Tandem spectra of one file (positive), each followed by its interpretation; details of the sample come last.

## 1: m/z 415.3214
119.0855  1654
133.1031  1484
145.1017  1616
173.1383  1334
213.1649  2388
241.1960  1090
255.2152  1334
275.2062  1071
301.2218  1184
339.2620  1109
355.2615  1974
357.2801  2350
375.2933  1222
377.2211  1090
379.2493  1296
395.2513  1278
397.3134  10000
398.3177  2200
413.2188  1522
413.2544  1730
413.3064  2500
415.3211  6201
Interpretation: The ion is C27H43O3+. (p = 0.92). tR 347 s.
Peaks:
  415.3211 C27H43O3+ precursor
  397.3134 C27H41O2+
  375.2933 C24H39O3+
  357.2801 C24H37O2+
  355.2615 C24H35O2+
  241.1960 C18H25+
  213.1649 C16H21+
  145.1017 C11H13+
  133.1031 C10H13+
  119.0855 C9H11+

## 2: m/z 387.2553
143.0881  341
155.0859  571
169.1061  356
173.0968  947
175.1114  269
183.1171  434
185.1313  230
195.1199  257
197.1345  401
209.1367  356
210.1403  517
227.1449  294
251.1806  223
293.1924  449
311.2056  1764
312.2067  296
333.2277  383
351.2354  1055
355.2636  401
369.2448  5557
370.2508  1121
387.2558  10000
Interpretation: The ion is C24H35O4+. (p = 1.00). tR 348 s.
Peaks:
  387.2558 C24H35O4+ precursor
  369.2448 C24H33O3+
  351.2354 C24H31O2+
  293.1924 C21H25O+
  251.1806 C19H23+
  227.1449 C16H19O+
  197.1345 C15H17+
  185.1313 C14H17+
  183.1171 C14H15+
  175.1114 C12H15O+
  173.0968 C12H13O+
  155.0859 C12H11+

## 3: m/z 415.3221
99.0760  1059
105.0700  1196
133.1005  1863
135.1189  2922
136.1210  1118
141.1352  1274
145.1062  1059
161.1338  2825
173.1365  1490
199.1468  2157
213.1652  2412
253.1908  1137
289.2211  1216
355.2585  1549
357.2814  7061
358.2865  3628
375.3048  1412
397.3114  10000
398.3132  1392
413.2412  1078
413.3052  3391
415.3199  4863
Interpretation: The ion is C27H43O3+. Likely class: Steroids and steroid derivatives. (p = 1.00). tR 348 s.
Peaks:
  415.3199 C27H43O3+ precursor
  397.3114 C27H41O2+
  357.2814 C24H37O2+
  213.1652 C16H21+
  161.1338 C12H17+
  133.1005 C10H13+
  105.0700 C8H9+

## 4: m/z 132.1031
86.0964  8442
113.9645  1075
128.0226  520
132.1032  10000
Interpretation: Likely formula C6H13NO2 ([M+H]+, ion C6H14NO2+). Likely class: Carboxylic acids and derivatives. (p = 0.93). tR 354 s.
Structure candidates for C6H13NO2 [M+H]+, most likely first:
  Isoleucine, CCC(C)C(N)C(=O)O, p=0.30
  Leucine, CC(C)CC(N)C(=O)O, p=0.04
  something else, p=0.66
Peaks:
  132.1032 C6H14NO2+ precursor
  86.0964 C5H12N+

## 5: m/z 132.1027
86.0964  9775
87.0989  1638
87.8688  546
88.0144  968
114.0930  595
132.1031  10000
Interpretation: Likely formula C6H13NO2 ([M+H]+, ion C6H14NO2+). Likely class: Carboxylic acids and derivatives. (p = 0.98). tR 355 s.
Structure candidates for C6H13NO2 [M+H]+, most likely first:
  Isoleucine, CCC(C)C(N)C(=O)O, p=0.30
  something else, p=0.70
Peaks:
  132.1031 C6H14NO2+ precursor
  114.0930 C6H12NO+
  86.0964 C5H12N+

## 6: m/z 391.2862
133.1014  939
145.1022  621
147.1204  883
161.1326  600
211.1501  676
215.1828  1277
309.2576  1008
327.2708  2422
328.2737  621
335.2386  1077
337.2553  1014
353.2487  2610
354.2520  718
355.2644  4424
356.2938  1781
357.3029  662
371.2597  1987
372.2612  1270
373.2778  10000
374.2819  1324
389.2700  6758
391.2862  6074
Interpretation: The ion is C24H39O4+. Likely class: Steroids and steroid derivatives. (p = 1.00). tR 359 s.
Peaks:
  391.2862 C24H39O4+ precursor
  373.2778 C24H37O3+
  355.2644 C24H35O2+
  337.2553 C24H33O+
  327.2708 C23H35O+
  309.2576 C23H33+
  211.1501 C16H19+
  161.1326 C12H17+
  145.1022 C11H13+
  133.1014 C10H13+

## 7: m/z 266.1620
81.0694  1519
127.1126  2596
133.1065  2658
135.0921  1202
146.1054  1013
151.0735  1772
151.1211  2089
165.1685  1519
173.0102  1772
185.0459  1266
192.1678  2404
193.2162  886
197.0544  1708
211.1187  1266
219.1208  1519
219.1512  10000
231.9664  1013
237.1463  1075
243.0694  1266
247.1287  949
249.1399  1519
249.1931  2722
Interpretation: Unknown. tR 371 s.

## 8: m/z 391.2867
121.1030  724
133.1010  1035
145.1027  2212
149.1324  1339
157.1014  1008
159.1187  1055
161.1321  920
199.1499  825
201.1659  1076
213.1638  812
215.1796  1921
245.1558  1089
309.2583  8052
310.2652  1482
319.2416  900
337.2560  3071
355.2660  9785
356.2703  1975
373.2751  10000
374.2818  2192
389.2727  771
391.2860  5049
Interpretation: Level 3: C24H38O4 | [M+H]+ | 12-Ketolithocholic acid or isomer | CC(CCC(=O)O)C1CCC2C3CCC4CC(O)CCC4(C)C3CC(=O)C12C. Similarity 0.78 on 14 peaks. tR 373 s.
Peaks:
  391.2860 C24H39O4+ precursor
  373.2751 C24H37O3+
  355.2660 C24H35O2+
  337.2560 C24H33O+
  319.2416 C24H31+
  309.2583 C23H33+
  245.1558 C16H21O2+
  215.1796 C16H23+
  213.1638 C16H21+
  201.1659 C15H21+
  199.1499 C15H19+
  161.1321 C12H17+
  149.1324 C11H17+
  145.1027 C11H13+

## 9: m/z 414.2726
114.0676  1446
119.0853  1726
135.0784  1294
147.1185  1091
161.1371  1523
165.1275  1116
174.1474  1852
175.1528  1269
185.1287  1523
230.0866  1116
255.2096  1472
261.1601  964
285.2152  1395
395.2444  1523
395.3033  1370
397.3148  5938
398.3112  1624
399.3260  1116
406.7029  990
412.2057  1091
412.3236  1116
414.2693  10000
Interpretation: No confident match or formula. tR 382 s.

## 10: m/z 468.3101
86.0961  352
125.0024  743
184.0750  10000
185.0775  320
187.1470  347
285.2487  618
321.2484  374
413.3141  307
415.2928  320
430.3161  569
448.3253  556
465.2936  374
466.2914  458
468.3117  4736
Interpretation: The ion is C22H47NO7P+. Likely class: Glycerophospholipids. (p = 1.00). tR 392 s.

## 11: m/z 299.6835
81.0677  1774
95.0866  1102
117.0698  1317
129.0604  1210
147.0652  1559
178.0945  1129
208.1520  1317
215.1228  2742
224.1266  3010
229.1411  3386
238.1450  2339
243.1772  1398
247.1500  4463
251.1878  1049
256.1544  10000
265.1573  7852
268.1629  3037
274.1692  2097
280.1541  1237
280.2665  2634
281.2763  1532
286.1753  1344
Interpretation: Unknown. tR 392 s.

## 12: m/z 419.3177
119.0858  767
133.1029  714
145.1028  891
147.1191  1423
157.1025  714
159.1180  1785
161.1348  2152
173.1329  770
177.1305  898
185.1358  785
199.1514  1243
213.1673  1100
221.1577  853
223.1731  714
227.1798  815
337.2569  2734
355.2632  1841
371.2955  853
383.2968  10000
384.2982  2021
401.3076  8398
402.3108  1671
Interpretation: Likely formula C26H42O4 ([M+H]+, ion C26H43O4+). (p = 0.90). tR 393 s.
Peaks:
  401.3076 C26H41O3+
  383.2968 C26H39O2+
  371.2955 C25H39O2+
  355.2632 C24H35O2+
  227.1798 C17H23+
  173.1329 C13H17+
  159.1180 C12H15+
  157.1025 C12H13+
  145.1028 C11H13+
  133.1029 C10H13+
  119.0858 C9H11+

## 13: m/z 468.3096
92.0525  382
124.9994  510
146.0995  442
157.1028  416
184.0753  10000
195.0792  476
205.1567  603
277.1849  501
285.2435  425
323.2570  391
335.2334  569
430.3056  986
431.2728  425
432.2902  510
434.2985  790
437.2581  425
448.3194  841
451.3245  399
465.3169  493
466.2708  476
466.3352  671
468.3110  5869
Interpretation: The ion is C22H47NO7P+. Likely class: Glycerophospholipids. (p = 0.97). tR 393 s.
Peaks:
  468.3110 C22H47NO7P+ precursor
  432.2902 C22H43NO5P+
  335.2334 C17H36O4P+
  285.2435 C17H33O3+
  157.1028 C12H13+
  124.9994 C2H6O4P+

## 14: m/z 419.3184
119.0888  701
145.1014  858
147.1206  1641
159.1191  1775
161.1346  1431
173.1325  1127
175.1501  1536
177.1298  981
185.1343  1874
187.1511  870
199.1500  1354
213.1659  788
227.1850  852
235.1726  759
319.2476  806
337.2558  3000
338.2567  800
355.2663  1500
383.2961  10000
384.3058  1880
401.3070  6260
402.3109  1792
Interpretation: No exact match. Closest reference: Muricholic acid, CC(CCC(=O)O)C1CCC2C3C(O)C(O)C4CC(O)CCC4(C)C3CCC12C ([M+H-H2O]+ 391.2843), shifted by +28.0313 (+C2H4). That gives C26H43O4+. The link is tentative. tR 394 s.
Peaks:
  401.3070 C26H41O3+
  383.2961 C26H39O2+
  355.2663 C24H35O2+
  337.2558 C24H33O+
  213.1659 C16H21+
  199.1500 C15H19+
  185.1343 C14H17+
  175.1501 C13H19+
  173.1325 C13H17+
  145.1014 C11H13+

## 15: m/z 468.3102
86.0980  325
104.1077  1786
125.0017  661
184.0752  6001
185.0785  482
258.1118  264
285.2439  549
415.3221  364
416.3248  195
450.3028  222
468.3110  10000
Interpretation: lysophosphatidylcholine; LPC 14:0; C22H46NO7P; [M+H]+. tR 399 s.
Peaks:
  468.3110 C22H47NO7P+ precursor
  285.2439 C17H33O3+
  258.1118 C8H21NO6P+
  125.0017 C2H6O4P+
  104.1077 C5H14NO+
  86.0980 C5H12N+

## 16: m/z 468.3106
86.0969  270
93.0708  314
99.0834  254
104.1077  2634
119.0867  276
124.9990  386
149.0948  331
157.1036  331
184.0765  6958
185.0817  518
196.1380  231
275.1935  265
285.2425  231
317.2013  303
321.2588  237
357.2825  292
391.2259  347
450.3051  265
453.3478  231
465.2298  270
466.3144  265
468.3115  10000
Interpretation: Tentative: LPC 14:0 (C22H47NO7P, [M]+). The spectrum gives chain length, not branching or attachment site. Class: lysophosphatidylcholine. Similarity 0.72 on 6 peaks. tR 403 s.
Peaks:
  468.3115 C22H47NO7P+ precursor
  391.2259 C19H36O6P+
  285.2425 C17H33O3+
  184.0765 C12H10NO+
  124.9990 C2H6O4P+
  104.1077 C5H14NO+
  86.0969 C5H12N+

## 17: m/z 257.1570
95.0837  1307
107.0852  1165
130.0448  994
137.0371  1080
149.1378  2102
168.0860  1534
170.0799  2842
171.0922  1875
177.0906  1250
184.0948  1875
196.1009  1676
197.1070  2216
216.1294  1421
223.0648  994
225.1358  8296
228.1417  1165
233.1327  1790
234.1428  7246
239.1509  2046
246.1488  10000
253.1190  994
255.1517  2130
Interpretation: No annotation. tR 409 s.

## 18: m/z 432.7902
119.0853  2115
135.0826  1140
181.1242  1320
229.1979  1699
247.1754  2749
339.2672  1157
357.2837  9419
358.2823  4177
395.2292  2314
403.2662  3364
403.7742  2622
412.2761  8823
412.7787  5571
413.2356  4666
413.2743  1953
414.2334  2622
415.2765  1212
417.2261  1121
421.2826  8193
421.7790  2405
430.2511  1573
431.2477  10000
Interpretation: Not annotated. tR 412 s.

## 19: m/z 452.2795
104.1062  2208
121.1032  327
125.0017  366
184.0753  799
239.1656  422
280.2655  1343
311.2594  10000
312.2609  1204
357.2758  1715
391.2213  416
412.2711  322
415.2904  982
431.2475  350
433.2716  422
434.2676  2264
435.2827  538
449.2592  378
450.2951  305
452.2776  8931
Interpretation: The ion is C21H43NO7P+. (p = 0.97). tR 412 s.
Peaks:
  452.2776 C21H43NO7P+ precursor
  434.2676 C21H41NO6P+
  311.2594 C19H35O3+
  280.2655 C18H34NO+
  239.1656 C14H23O3+
  104.1062 C5H14NO+

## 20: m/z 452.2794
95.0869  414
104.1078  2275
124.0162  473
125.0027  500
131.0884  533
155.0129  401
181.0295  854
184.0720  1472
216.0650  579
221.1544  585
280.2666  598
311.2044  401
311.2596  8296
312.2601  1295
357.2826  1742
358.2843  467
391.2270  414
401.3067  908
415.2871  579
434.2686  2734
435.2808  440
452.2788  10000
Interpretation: The ion is C21H43NO7P+. Likely class: Glycerophospholipids. (p = 0.97). tR 415 s.
Peaks:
  452.2788 C21H43NO7P+ precursor
  434.2686 C21H41NO6P+
  391.2270 C19H36O6P+
  311.2596 C19H35O3+
  280.2666 C18H34NO+
  221.1544 C14H21O2+
  124.0162 C2H7NO3P+
  104.1078 C5H14NO+
  95.0869 C7H11+

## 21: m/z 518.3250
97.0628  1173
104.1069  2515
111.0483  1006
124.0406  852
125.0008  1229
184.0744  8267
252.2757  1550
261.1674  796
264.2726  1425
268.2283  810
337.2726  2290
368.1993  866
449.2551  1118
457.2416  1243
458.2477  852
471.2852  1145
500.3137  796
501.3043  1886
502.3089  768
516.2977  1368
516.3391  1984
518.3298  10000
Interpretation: Level 3: LPC 18:3 | C26H48NO7P | [M+H]+. The chain is known only by its carbons and double bonds. tR 415 s.
Peaks:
  518.3298 C26H49NO7P+ precursor
  500.3137 C26H47NO6P+
  471.2852 C25H44O6P+
  337.2726 C21H37O3+
  268.2283 C16H30NO2+
  184.0744 C5H15NO4P+
  125.0008 C2H6O4P+
  124.0406 C6H6NO2+
  104.1069 C5H14NO+

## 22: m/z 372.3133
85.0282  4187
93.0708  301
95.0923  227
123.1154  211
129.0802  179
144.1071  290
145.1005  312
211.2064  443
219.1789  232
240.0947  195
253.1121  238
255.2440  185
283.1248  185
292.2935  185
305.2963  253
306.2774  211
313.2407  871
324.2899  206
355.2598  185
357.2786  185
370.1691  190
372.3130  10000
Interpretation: The ion is C21H42NO4+. Likely class: Fatty Acyls. (p = 0.95). tR 427 s.
Peaks:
  372.3130 C21H42NO4+ precursor
  324.2899 C20H38NO2+
  313.2407 C18H33O4+
  306.2774 C20H36NO+
  211.2064 C14H27O+
  145.1005 C11H13+
  93.0708 C7H9+
  85.0282 C4H5O2+

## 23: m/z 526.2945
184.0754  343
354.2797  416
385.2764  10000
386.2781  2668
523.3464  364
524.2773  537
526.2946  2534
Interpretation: Fragments are those of a lysophosphatidylethanolamine. Mass fits LPE 22:6, C27H44NO7P, as [M+H]+. tR 428 s.
Peaks:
  526.2946 C27H45NO7P+ precursor
  385.2764 C25H37O3+

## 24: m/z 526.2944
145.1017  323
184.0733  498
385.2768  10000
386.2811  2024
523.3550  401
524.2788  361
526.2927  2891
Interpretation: Lipid: LPE 22:6 (C27H44NO7P, [M+H]+). tR 429 s.
Peaks:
  526.2927 C27H45NO7P+ precursor
  385.2768 C25H37O3+

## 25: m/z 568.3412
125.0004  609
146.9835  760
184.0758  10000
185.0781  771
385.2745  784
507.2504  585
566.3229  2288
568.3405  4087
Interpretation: The ion is C30H51NO7P+. Likely class: Glycerophospholipids. (p = 0.99). tR 429 s.
Peaks:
  568.3405 C30H51NO7P+ precursor
  184.0758 C12H10NO+
  146.9835 C4H4O4P+
  125.0004 C2H6O4P+

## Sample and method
Sample origin: Mus musculus
Acquired on: maXis
Preparation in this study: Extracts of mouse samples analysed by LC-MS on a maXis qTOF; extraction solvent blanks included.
This injection: model: MUP-uPA; genotype: Cd8a knockout
Data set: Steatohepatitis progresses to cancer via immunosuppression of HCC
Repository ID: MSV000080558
